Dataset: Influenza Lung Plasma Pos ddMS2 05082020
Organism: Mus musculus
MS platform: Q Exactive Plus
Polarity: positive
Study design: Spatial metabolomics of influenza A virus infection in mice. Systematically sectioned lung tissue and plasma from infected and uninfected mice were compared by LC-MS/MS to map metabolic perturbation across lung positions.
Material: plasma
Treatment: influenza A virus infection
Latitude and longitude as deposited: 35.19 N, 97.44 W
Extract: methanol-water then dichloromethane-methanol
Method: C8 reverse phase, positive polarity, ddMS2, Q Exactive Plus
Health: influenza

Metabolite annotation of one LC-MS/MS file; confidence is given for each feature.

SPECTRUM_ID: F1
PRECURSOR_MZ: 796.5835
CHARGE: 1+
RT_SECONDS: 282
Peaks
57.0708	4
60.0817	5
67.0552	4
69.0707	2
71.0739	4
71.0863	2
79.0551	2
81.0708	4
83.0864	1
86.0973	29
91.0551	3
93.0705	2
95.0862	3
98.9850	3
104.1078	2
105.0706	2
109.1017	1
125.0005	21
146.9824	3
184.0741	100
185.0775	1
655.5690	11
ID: Composition C45H83NO8P+; not identified further. Likely class: Glycerophospholipids.

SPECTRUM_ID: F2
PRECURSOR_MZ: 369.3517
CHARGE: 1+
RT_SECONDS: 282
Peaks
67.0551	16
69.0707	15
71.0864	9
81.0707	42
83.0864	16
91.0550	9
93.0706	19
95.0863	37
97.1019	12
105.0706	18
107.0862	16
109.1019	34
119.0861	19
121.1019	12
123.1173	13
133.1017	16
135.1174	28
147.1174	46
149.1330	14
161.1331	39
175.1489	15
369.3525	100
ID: Fragments: 161.1331 C12H17+, 147.1174 C11H15+, 135.1174 C10H15+, 109.1019 C8H13+, 95.0863 C7H11+, 81.0707 C6H9+. Composition C27H45+; not identified further. Likely class: Steroids and steroid derivatives.

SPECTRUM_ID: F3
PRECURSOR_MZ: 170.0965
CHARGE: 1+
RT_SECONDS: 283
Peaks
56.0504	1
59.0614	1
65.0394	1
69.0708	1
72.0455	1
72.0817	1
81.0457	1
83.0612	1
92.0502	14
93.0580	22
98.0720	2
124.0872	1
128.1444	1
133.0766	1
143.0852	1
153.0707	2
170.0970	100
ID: Composition C12H12N+; not identified further. Likely class: Benzene and substituted derivatives.

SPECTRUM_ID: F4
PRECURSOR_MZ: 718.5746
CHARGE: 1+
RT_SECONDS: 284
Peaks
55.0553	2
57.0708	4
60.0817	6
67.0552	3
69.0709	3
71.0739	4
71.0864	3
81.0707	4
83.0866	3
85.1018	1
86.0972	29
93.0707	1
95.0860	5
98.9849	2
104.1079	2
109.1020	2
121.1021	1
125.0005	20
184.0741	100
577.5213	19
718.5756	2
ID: Fragments: 577.5213 C37H69O4+, 184.0741 C5H15NO4P+, 125.0005 C2H6O4P+, 86.0972 C5H12N+. ether phosphatidylcholine; PC O-32:1; C40H80NO7P; [M+H]+.

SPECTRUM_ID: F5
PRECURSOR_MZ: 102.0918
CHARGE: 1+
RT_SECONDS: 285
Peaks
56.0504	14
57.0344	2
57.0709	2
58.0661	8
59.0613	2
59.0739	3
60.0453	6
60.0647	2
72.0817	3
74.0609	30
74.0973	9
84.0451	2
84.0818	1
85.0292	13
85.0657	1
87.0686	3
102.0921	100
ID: Composition C5H12NO+; not identified further. Likely class: Carboxylic acids and derivatives.
